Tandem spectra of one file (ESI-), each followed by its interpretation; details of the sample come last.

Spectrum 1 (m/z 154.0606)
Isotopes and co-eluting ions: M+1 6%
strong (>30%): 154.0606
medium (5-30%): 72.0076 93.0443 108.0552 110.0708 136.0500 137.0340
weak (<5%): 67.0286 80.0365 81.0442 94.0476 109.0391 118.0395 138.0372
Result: [M-H]- of histidine (C6H9N3O2); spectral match. c1[nH]cnc1CC(N)C(=O)O. (Organic acids and derivatives / Carboxylic acids and derivatives). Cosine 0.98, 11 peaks. RT 6.8 min. Energy setting: 35.
Peak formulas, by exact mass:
- 137.0340: C6H5N2O2- loss of NH3
- 136.0500: C6H6N3O- loss of H2O
- 118.0395: C6H4N3- loss of 2 H2O
- 110.0708: C5H8N3- loss of CO2
- 108.0552: C5H6N3- loss of CH2O2
- 93.0443: C5H5N2- loss of CH3NO2
- 81.0442: C4H5N2- (*Cc1c[nH]cn1)
- 72.0076: C2H2NO2- loss of C4H6N2
- 67.0286: C3H3N2- loss of C3H5NO2

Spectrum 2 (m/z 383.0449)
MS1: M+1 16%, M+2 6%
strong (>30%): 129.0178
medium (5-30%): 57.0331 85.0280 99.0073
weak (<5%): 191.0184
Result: Composition C12H15O14-; not identified further. RT 6.8 min. Energy setting: 35.
Candidates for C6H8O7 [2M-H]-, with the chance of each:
- Citric acid, O=C(O)CC(O)(CC(=O)O)C(=O)O, p=0.30
- Glucaro-1,4-lactone, O=C1OC(C(O)C(=O)O)C(O)C1O, p=0.03
- other, p=0.67
Peak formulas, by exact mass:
- 191.0184: C6H7O7-
- 129.0178: C5H5O4-
- 99.0073: C4H3O3-
- 85.0280: C4H5O2-
- 57.0331: C3H5O-

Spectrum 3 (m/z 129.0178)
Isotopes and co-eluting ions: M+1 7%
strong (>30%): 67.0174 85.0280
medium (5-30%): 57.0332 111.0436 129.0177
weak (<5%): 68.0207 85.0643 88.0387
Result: C5H5O4-; most likely C5H6O4 as [M-H]-. No structure assigned. RT 6.9 min. Energy setting: 35.
Candidates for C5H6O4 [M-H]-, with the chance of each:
- CC(O)=CC(=O)C(=O)O, p=0.07
- Citraconic acid, CC(=CC(=O)O)C(=O)O, p=0.06
- 2-(4-oxooxetan-2-yl)acetic acid, O=C(O)CC1CC(=O)O1, p=0.03
- other, p=0.84
Peak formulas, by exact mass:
- 129.0177: C5H5O4- precursor
- 85.0280: C4H5O2- loss of CO2
- 67.0174: C4H3O- loss of CH2O3
- 57.0332: C3H5O- loss of C2O3

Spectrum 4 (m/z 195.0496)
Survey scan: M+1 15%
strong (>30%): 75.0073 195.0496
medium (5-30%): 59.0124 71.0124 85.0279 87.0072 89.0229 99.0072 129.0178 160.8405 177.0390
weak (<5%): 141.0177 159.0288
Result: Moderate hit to Gluconic acid, O=C(O)C(O)C(O)C(O)C(O)CO; C6H12O7 as [M-H]-. The formula is firmer than the structure. Class: Organic oxygen compounds > Organooxygen compounds. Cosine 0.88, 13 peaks. RT 6.9 min. Energy setting: 35.
Peak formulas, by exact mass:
- 195.0496: C6H11O7- precursor
- 177.0390: C6H9O6- loss of H2O
- 159.0288: C6H7O5- loss of 2 H2O
- 129.0178: C5H5O4- loss of CH6O3
- 99.0072: C4H3O3- loss of C2H8O4
- 89.0229: C3H5O3-
- 87.0072: C3H3O3-
- 85.0279: C4H5O2-
- 75.0073: C2H3O3-
- 71.0124: C3H3O2-
- 59.0124: C2H3O2-

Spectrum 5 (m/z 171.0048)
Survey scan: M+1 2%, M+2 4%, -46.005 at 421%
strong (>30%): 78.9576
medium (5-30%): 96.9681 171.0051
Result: Composition C3H8O6P-; not identified further. RT 7.0 min. Energy setting: 35.
Peak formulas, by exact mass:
- 171.0051: C3H8O6P- precursor
- 96.9681: H2O4P- loss of C3H6O2
- 78.9576: O3P- loss of C3H8O3

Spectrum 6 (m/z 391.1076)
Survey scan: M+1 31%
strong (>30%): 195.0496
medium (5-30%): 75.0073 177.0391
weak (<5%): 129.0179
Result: Composition C12H23O14-; not identified further. RT 7.0 min. Energy setting: 35.
Peak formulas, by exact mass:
- 195.0496: C6H11O7-
- 177.0391: C6H9O6-
- 75.0073: C2H3O3-

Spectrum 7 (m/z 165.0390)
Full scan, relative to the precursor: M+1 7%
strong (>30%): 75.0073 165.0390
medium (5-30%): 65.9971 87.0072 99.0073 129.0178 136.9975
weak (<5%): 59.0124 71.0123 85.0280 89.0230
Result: Composition C5H9O6-; not identified further. Class: Organooxygen compounds. RT 7.0 min. Energy setting: 35.
Peak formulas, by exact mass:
- 165.0390: C5H9O6- precursor
- 129.0178: C5H5O4- loss of 2 H2O
- 99.0073: C4H3O3- loss of CH6O3
- 87.0072: C3H3O3- loss of C2H6O3
- 75.0073: C2H3O3- loss of C3H6O3
- 59.0124: C2H3O2-

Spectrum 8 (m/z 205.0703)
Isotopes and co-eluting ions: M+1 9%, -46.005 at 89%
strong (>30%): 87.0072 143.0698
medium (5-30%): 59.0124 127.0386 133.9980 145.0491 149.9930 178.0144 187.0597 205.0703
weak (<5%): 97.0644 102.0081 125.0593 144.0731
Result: Composition C8H13O6-; not identified further. RT 7.1 min. Energy setting: 35.
Peak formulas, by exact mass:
- 205.0703: C8H13O6- precursor
- 187.0597: C8H11O5- loss of H2O
- 145.0491: C6H9O4- loss of C2H4O2
- 143.0698: C7H11O3- loss of CH2O3
- 127.0386: C6H7O3- loss of C2H6O3
- 97.0644: C6H9O-
- 87.0072: C3H3O3-
- 59.0124: C2H3O2-

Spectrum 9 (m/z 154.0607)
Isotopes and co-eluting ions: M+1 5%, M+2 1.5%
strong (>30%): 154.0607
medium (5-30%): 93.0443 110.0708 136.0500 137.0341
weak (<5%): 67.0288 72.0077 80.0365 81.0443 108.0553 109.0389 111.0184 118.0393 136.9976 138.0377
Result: Neutral formula C6H9N3O2 ([M-H]-); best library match histidine, SMILES NC(Cc1c[nH]cn1)C(=O)O. Compound class: Carboxylic acids and derivatives. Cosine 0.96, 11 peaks. RT 7.2 min. Energy setting: 35.
Peak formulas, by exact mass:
- 154.0607: C6H8N3O2- precursor
- 137.0341: C6H5N2O2- loss of NH3
- 110.0708: C5H8N3- loss of CO2
- 108.0553: C5H6N3- loss of CH2O2
- 93.0443: C5H5N2- loss of CH3NO2
- 81.0443: C4H5N2- (*Cc1c[nH]cn1)
- 72.0077: C2H2NO2- loss of C4H6N2
- 67.0288: C3H3N2- loss of C3H5NO2

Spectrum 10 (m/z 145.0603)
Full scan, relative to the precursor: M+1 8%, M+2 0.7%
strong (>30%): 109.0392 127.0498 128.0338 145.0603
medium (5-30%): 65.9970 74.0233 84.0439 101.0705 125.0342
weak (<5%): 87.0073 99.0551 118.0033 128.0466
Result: Putatively Glutamine (C5H10N2O3, [M-H]-): NC(=O)CCC(N)C(=O)O Could also be Ala-gly (CC(N)C(=O)NCC(=O)O). Compound class: Carboxylic acids and derivatives. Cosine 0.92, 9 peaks. RT 7.2 min. Energy setting: 35.
Peak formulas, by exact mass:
- 145.0603: C5H9N2O3- precursor
- 128.0338: C5H6NO3- loss of NH3
- 127.0498: C5H7N2O2- loss of H2O
- 109.0392: C5H5N2O- loss of 2 H2O
- 101.0705: C4H9N2O- loss of CO2
- 84.0439: C4H6NO- loss of CH3NO2
- 74.0233: C2H4NO2- loss of C3H5NO

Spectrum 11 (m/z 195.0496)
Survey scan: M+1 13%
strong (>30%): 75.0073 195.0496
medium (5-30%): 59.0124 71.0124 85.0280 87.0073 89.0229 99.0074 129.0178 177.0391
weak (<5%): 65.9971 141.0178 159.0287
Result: Tentative: Gluconic acid (C6H12O7, [M-H]-), O=C(O)C(O)C(O)C(O)C(O)CO, or a close isomer. Compound class: Organic oxygen compounds > Organooxygen compounds. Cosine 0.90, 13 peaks. RT 7.3 min. Energy setting: 35.
Peak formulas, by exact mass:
- 195.0496: C6H11O7- precursor
- 177.0391: C6H9O6- loss of H2O
- 159.0287: C6H7O5- loss of 2 H2O
- 129.0178: C5H5O4- loss of CH6O3
- 99.0074: C4H3O3- loss of C2H8O4
- 89.0229: C3H5O3-
- 87.0073: C3H3O3-
- 85.0280: C4H5O2-
- 75.0073: C2H3O3-
- 71.0124: C3H3O2-
- 59.0124: C2H3O2-

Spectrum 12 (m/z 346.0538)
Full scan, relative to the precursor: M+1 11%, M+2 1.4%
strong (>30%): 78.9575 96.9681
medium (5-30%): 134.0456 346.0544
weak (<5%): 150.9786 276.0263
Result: Composition C10H13N5O7P-; not identified further. Class: Purine nucleotides. RT 7.3 min. Energy setting: 35.
Peak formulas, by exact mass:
- 346.0544: C10H13N5O7P- precursor
- 96.9681: H2O4P-
- 78.9575: O3P-

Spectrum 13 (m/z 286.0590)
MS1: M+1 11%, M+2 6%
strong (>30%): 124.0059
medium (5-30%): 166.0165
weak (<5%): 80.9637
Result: C8H16NO8S-; most likely C8H17NO8S as [M-H]-. No structure assigned. RT 7.4 min. Energy setting: 35.

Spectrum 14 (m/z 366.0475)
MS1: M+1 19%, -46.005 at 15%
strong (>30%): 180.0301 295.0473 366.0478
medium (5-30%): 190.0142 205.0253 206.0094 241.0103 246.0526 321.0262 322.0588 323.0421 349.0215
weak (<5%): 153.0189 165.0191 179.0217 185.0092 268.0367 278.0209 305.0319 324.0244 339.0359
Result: Level 4: C15H12NO10-. RT 7.4 min. Energy setting: 35.
Peak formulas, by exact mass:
- 366.0478: C15H12NO10- precursor
- 349.0215: C15H9O10- loss of NH3
- 339.0359: C14H11O10- loss of HCN
- 323.0421: C14H11O9- loss of HNCO
- 322.0588: C14H12NO8- loss of CO2
- 321.0262: C14H9O9- loss of CH3NO
- 305.0319: C14H9O8- loss of CH3NO2
- 295.0473: C13H11O8- loss of C2HNO2
- 180.0301: C8H6NO4-
- 165.0191: C8H5O4-

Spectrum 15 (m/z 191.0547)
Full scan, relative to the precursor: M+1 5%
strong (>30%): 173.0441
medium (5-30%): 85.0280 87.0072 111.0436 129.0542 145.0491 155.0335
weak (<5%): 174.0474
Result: Ion formula probably C7H11O6-. RT 7.5 min. Energy setting: 35.
Peak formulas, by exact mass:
- 173.0441: C7H9O5- loss of H2O
- 155.0335: C7H7O4- loss of 2 H2O
- 145.0491: C6H9O4- loss of CH2O2
- 129.0542: C6H9O3- loss of CH2O3
- 111.0436: C6H7O2- loss of CH4O4
- 87.0072: C3H3O3-
- 85.0280: C4H5O2-

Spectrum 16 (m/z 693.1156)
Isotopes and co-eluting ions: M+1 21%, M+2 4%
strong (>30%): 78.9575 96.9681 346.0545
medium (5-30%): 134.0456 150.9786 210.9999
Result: Composition C20H27N10O14P2-; not identified further. Class: Purine nucleotides. RT 7.5 min. Energy setting: 35.
Peak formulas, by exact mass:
- 134.0456: C4H8NO4-
- 96.9681: H2O4P-
- 78.9575: O3P-

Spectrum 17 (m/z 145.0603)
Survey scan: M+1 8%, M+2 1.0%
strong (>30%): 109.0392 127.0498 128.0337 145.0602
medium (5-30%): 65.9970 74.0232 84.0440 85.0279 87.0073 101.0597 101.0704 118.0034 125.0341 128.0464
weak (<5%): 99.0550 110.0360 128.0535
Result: [M-H]-, C5H10N2O3, CC(N)C(=O)NCC(=O)O, Ala-gly [level 2] Alternative with the same formula: Glutamine (NC(=O)CCC(N)C(=O)O). Compound class: Organic acids and derivatives > Carboxylic acids and derivatives. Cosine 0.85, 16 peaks. RT 7.6 min. Energy setting: 35.
Peak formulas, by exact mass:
- 128.0337: C5H6NO3- loss of NH3
- 127.0498: C5H7N2O2- loss of H2O
- 109.0392: C5H5N2O- loss of 2 H2O
- 101.0704: C4H9N2O- loss of CO2
- 99.0550: C4H7N2O- loss of CH2O2
- 84.0440: C4H6NO- loss of CH3NO2
- 74.0232: C2H4NO2- loss of C3H5NO

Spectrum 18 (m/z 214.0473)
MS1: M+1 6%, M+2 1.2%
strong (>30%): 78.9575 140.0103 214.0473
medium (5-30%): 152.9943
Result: Composition C5H13NO6P-; not identified further. Class: Glycerophospholipids. RT 7.7 min. Energy setting: 35.
Peak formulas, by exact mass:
- 214.0473: C5H13NO6P- precursor
- 152.9943: C3H6O5P- loss of C2H7NO
- 140.0103: C2H7NO4P- loss of C3H6O2
- 78.9575: O3P-

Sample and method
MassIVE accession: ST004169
